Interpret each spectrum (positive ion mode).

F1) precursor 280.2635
57.0703 | 39.5 = C4H9+
67.0545 | 31.4 = C5H7+
69.0701 | 95.8 = C5H9+
81.0700 | 72.8 = C6H9+ (C12H25NO lost)
83.0856 | 86.5 = C6H11+ (C12H23NO lost)
95.0855 | 90.6 = C7H11+ (C11H23NO lost)
97.1012 | 100.0 = C7H13+ (C11H21NO lost)
109.1012 | 69.1 = C8H13+ (C10H21NO lost)
111.1169 | 37.8 = C8H15+ (C10H19NO lost)
121.1013 | 38.5 = C9H13+ (C9H21NO lost)
123.1170 | 40.6 = C9H15+ (C9H19NO lost)
133.1014 | 48.4 = C10H13+ (C8H21NO lost)
245.2265 | 75.1 = C18H29+ (H2O + NH3 lost)
263.2369 | 53.3 = C18H31O+ (NH3 lost)
-> Composition C18H34NO+; not identified further. Confidence 1.00. tR 5.6 min.

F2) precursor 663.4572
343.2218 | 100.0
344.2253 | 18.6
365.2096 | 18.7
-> No confident match or formula. tR 6.1 min.

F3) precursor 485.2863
57.0703 | 12.9
71.0858 | 10.6
81.0700 | 7.4
85.1012 | 6.8
89.0597 | 4.6
95.0856 | 7.3
98.9842 | 5.7
155.0105 | 16.5 = C3H8O5P+
167.0565 | 8.1
208.0971 | 6.2
313.2736 | 100.0 = C19H37O3+ (C3H9O6P lost)
314.2772 | 23.8
351.1938 | 4.6
449.2660 | 4.4 = C22H42O7P+ (2 H2O lost)
-> Tentative: LPG 16:0 (C22H45O9P, [M+H]+). (lysophosphatidylglycerol). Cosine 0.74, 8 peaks. tR 5.7 min.

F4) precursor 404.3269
81.0448 | 50.0 = C4H5N2+
122.0714 | 49.2 = C6H8N3+
123.0748 | 3.2
140.0820 | 10.0 = C6H10N3O+
337.1782 | 4.4
404.3269 | 100.0 = precursor
-> Likely formula C24H41N3O2 ([M+H]+, ion C24H42N3O2+). Confidence 0.89. tR 5.6 min.
Candidates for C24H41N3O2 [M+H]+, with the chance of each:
- CCCCCCCCC=CCCCCCCCC(=O)OCc1cnc(C)nc1N (in silico), p=18%
- not listed, p=82%

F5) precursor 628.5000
57.0703 | 35.9 = C4H9+
69.0702 | 8.4 = C5H9+
71.0859 | 29.4 = C5H11+
73.0651 | 6.9 = C4H9O+
85.1012 | 18.0 = C6H13+
87.0442 | 12.0 = C4H7O2+
89.0597 | 100.0 = C4H9O2+
103.0389 | 12.4 = C4H7O3+
117.0912 | 9.3 = C6H13O2+
133.0862 | 40.4 = C6H13O3+
177.1124 | 14.4 = C8H17O4+
221.9381 | 6.9
442.1309 | 7.9
466.2455 | 6.4
-> Likely formula C32H66O10 ([M+NH4]+, ion C32H70NO10+). Confidence 0.94. tR 6.3 min.
Candidates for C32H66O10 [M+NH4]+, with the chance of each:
- CCCCCCCCCCCCCCOCCOCCOCCOCCOCCOCCOCCOCCOCCO, p=50%
- not listed, p=50%

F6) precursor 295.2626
67.0545 | 19.4 = C5H7+
69.0701 | 17.7 = C5H9+
79.0543 | 11.4 = C6H7+
81.0701 | 27.0 = C6H9+
83.0856 | 18.0 = C6H11+
87.0441 | 20.5 = C4H7O2+
90.9767 | 15.6
93.0698 | 10.4 = C7H9+
95.0855 | 29.6 = C7H11+
97.1012 | 11.2 = C7H13+ (C12H22O2 lost)
107.0856 | 12.0 = C8H11+ (C11H24O2 lost)
109.1013 | 16.8 = C8H13+ (C11H22O2 lost)
121.1014 | 24.2 = C9H13+ (C10H22O2 lost)
295.2631 | 100.0 = precursor
-> Composition C19H35O2+; not identified further. Confidence 0.99. tR 6.1 min.

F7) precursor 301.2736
57.0703 | 100.0 = C4H9+
69.0702 | 66.3 = C5H9+
71.0858 | 85.3 = C5H11+
81.0700 | 76.6 = C6H9+
83.0856 | 67.4 = C6H11+
85.1012 | 58.2 = C6H13+
95.0855 | 92.5 = C7H11+
97.1012 | 60.6 = C7H13+
109.1012 | 50.0 = C8H13+ (C10H24O3 lost)
121.1013 | 63.3 = C9H13+ (C9H24O3 lost)
125.0964 | 41.7 = C8H13O+ (C10H24O2 lost)
135.1171 | 58.6 = C10H15+ (C8H22O3 lost)
149.1325 | 58.6 = C11H17+ (C7H20O3 lost)
247.2417 | 61.7 = C18H31+ (3 H2O lost)
-> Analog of 16-hydroxypalmitic acid (O=C(O)CCCCCCCCCCCCCCCO); mass difference +28.0313, +C2H4. That gives C18H36O3 ([M+H]+). Likely change: C2H4 more (chain two carbons longer, or two methyls). The link is tentative. tR 6.0 min.

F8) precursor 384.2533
57.0703 | 6.6 = C4H9+
67.0546 | 6.9 = C5H7+
81.0700 | 5.1 = C6H9+
86.0965 | 30.2 = C5H12N+
95.0855 | 7.6 = C7H11+
131.0494 | 12.4 = C9H7O+
135.0442 | 100.0 = C8H7O2+
136.0476 | 11.4
161.0597 | 6.7 = C10H9O2+
173.0600 | 5.3 = C11H9O2+
187.0757 | 7.2 = C12H11O2+ (C12H23NO lost)
283.1694 | 7.6 = C19H23O2+ (C5H11NO lost)
343.2217 | 20.2
384.2531 | 27.7 = precursor
-> C24H33NO3, [M+H]+: guineensine or an isomer (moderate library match). CC(C)CNC(=O)C=CC=CCCCCCCC=Cc1ccc2c(c1)OCO2 The spectrum does not place double bonds or branches. tR 6.2 min.

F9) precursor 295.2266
57.0703 | 43.3 = C4H9+
67.0546 | 53.9 = C5H7+
71.0858 | 86.0 = C5H11+
79.0544 | 42.5 = C6H7+
81.0700 | 84.0 = C6H9+
90.9766 | 70.4
93.0699 | 80.9 = C7H9+
95.0855 | 75.3 = C7H11+
99.0804 | 52.2 = C6H11O+ (C12H20O2 lost)
107.0855 | 57.9 = C8H11+ (C10H20O3 lost)
121.1013 | 76.5 = C9H13+ (C9H18O3 lost)
135.1170 | 89.3 = C10H15+ (C8H16O3 lost)
179.1431 | 100.0 = C12H19O+ (C6H12O2 lost)
277.2160 | 62.0 = C18H29O2+ (H2O lost)
-> C18H30O3, seen as [M+H]+: FA 18:3;O. The places of the oxygens and of any double bond are not determined. Compound class: fatty acid. tR 5.6 min.

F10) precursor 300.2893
57.0703 | 8.7 = C4H9+
62.0604 | 100.0 = C2H8NO+
71.0858 | 6.3 = C5H11+
83.0856 | 4.7 = C6H11+
95.0855 | 7.5 = C7H11+
97.1012 | 4.2 = C7H13+
109.1015 | 4.4 = C8H13+ (C10H25NO2 lost)
283.2630 | 12.1 = C18H35O2+ (NH3 lost)
300.2896 | 17.4 = precursor
-> C18H37NO2, seen as [M+H]+. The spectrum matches Palmitoylethanolamide, CCCCCCCCCCCCCCCC(=O)NCCO (MSI level 2). Branching and double-bond position are not determined by this spectrum. tR 6.2 min.

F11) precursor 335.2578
57.0704 | 21.5 = C4H9+
67.0546 | 24.8 = C5H7+
69.0703 | 23.2 = C5H9+
71.0858 | 100.0 = C5H11+
81.0336 | 35.6 = C5H5O+
81.0700 | 21.9 = C6H9+
89.0599 | 26.5
95.0855 | 40.0 = C7H11+
99.0805 | 53.8 = C6H11O+
107.0857 | 30.2 = C8H11+
109.1014 | 26.7 = C8H13+
121.1015 | 22.3 = C9H13+
151.0967 | 25.2
317.2480 | 26.4 = C21H33O2+ (H2O lost)
-> Composition C21H35O3+; not identified further. Confidence 0.99. tR 5.6 min.

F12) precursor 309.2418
67.0545 | 44.1 = C5H7+
69.0702 | 19.0 = C5H9+
79.0544 | 21.4 = C6H7+
81.0700 | 59.1 = C6H9+
90.9766 | 19.5
93.0699 | 29.6 = C7H9+
95.0855 | 62.6 = C7H11+
107.0855 | 29.2 = C8H11+
109.1012 | 38.8 = C8H13+
119.0493 | 39.6 = C8H7O+ (C11H26O2 lost)
121.1015 | 18.3 = C9H13+ (C10H20O3 lost)
135.1169 | 18.3 = C10H15+ (C9H18O3 lost)
175.1119 | 100.0
309.2399 | 22.7 = precursor
-> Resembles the [M+H]+ spectrum of FA 20:3 (m/z 307.2632); the precursor differs by +O -CH2. Formula C19H32O3, [M+H]+. The formula is firmer than the structure. tR 5.9 min.

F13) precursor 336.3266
57.0703 | 33.3 = C4H9+
67.0545 | 53.6 = C5H7+
69.0702 | 48.2 = C5H9+
81.0700 | 100.0 = C6H9+
83.0856 | 59.3 = C6H11+
89.0597 | 29.8
93.0699 | 33.0 = C7H9+
95.0855 | 78.2 = C7H11+
97.1012 | 33.5 = C7H13+
107.0856 | 30.4 = C8H11+
109.1013 | 61.8 = C8H13+
121.1013 | 39.3 = C9H13+
123.1170 | 32.3 = C9H15+
319.2998 | 29.6 = C22H39O+ (NH3 lost)
-> Composition C22H42NO+; not identified further. Confidence 0.97. tR 6.2 min.

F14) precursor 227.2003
67.0545 | 28.9 = C5H7+ (C9H20O2 lost)
69.0702 | 42.6 = C5H9+ (C9H18O2 lost)
81.0700 | 54.7 = C6H9+ (C8H18O2 lost)
83.0856 | 53.1 = C6H11+ (C8H16O2 lost)
95.0855 | 100.0 = C7H11+ (C7H16O2 lost)
97.1012 | 40.3 = C7H13+ (C7H14O2 lost)
107.0856 | 25.0 = C8H11+ (C6H16O2 lost)
109.1013 | 70.8 = C8H13+ (C6H14O2 lost)
121.1014 | 22.3 = C9H13+ (C5H14O2 lost)
133.1014 | 21.3
135.1170 | 28.1
175.1482 | 58.1 = C13H19+ (CH8O2 lost)
191.1796 | 25.9 = C14H23+ (2 H2O lost)
193.1591 | 27.7 = C13H21O+ (CH6O lost)
-> Likely formula C14H26O2 ([M+H]+, ion C14H27O2+). Confidence 0.97. tR 6.0 min.

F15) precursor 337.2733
67.0545 | 48.0 = C5H7+
81.0700 | 52.9 = C6H9+
85.0285 | 46.8 = C4H5O2+
87.0441 | 22.2 = C4H7O2+
89.0597 | 45.3
93.0699 | 25.3 = C7H9+
95.0491 | 28.1 = C6H7O+
95.0855 | 53.0 = C7H11+
109.1012 | 23.3 = C8H13+
113.0598 | 100.0 = C6H9O2+
121.1013 | 39.3 = C9H13+
135.1170 | 35.4 = C10H15+
151.0965 | 53.2
219.2106 | 26.5 = C16H27+ (C5H10O3 lost)
-> Composition C21H37O3+; not identified further. Confidence 0.99. tR 6.0 min.
Candidates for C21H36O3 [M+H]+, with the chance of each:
- CCCCCC=CCC=CCCCCCC=CC(=O)CC(O)CO (in silico), p=14%
- CCCCCCCCC=CC=C(C)C1CCCC(CC(=O)OC)O1, p=3%
- not listed, p=83%

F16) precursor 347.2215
69.0701 | 8.3 = C5H9+
89.0596 | 5.7
90.9766 | 9.9
93.0698 | 5.4 = C7H9+
95.0854 | 10.2 = C7H11+
121.1014 | 14.6 = C9H13+
181.1223 | 7.5 = C11H17O2+ (C10H14O2 lost)
193.1229 | 22.7 = C12H17O2+ (C9H14O2 lost)
301.2160 | 21.5 = C20H29O2+ (CH2O2 lost)
311.1996 | 7.9
328.2004 | 5.6
329.2109 | 70.3 = C21H29O3+ (H2O lost)
330.2140 | 15.3
347.2216 | 100.0 = precursor
-> Likely formula C21H30O4 ([M+H]+, ion C21H31O4+). Confidence 0.91. tR 5.6 min.

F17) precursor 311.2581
55.0547 | 19.6 = C4H7+
67.0545 | 36.0 = C5H7+
69.0701 | 30.5 = C5H9+
81.0700 | 87.4 = C6H9+
83.0856 | 25.8 = C6H11+
91.0542 | 78.0 = C7H7+
93.0699 | 22.2 = C7H9+
95.0855 | 100.0 = C7H11+
97.1012 | 17.0 = C7H13+
107.0855 | 16.8 = C8H11+
109.1013 | 40.3 = C8H13+
121.1012 | 28.6 = C9H13+ (C10H22O3 lost)
135.1169 | 24.5 = C10H15+ (C9H20O3 lost)
149.0232 | 30.6
-> Composition C19H35O3+; not identified further. Likely class: Fatty Acyls. Confidence 1.00. tR 5.8 min.

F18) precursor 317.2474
57.0703 | 93.4 = C4H9+
67.0545 | 37.3 = C5H7+
71.0858 | 100.0 = C5H11+
81.0336 | 96.4 = C5H5O+
81.0700 | 48.4 = C6H9+
85.1012 | 53.9 = C6H13+
89.0597 | 61.1
93.0699 | 30.6 = C7H9+
95.0855 | 52.2 = C7H11+
97.1012 | 28.8 = C7H13+
109.1013 | 30.9 = C8H13+
111.1169 | 29.6 = C8H15+
151.0963 | 31.7
317.2476 | 36.1 = precursor
-> Composition C21H33O2+; not identified further. Confidence 0.99. tR 5.7 min.

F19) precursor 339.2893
67.0546 | 59.2 = C5H7+
69.0702 | 51.0 = C5H9+
79.0544 | 32.2 = C6H7+
81.0700 | 100.0 = C6H9+
83.0856 | 46.0 = C6H11+
93.0699 | 45.4 = C7H9+
95.0855 | 97.1 = C7H11+
97.1012 | 46.1 = C7H13+
107.0856 | 39.4 = C8H11+
109.1013 | 63.2 = C8H13+
113.0598 | 39.2 = C6H9O2+
121.1013 | 75.2 = C9H13+
123.1170 | 34.2 = C9H15+
135.1169 | 30.2 = C10H15+
-> Composition C21H39O3+; not identified further. Confidence 1.00. tR 6.3 min.

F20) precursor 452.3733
86.0964 | 8.0 = C5H12N+
118.0499 | 13.7
128.1071 | 46.2 = C7H14NO+
146.1177 | 10.2
152.0706 | 5.6
174.1126 | 100.0 = C8H16NO3+
175.1159 | 7.3
-> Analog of FA 19:1 amide of leucine; mass difference +42.0106, +C2H2O. Ion C27H50NO4+, neutral C27H49NO4. The link is tentative. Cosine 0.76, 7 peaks. tR 5.6 min.

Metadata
Organism: Homo sapiens
MS platform: Q Exactive
Sample: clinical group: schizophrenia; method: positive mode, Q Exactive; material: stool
Title: Schizophrenia and aging study
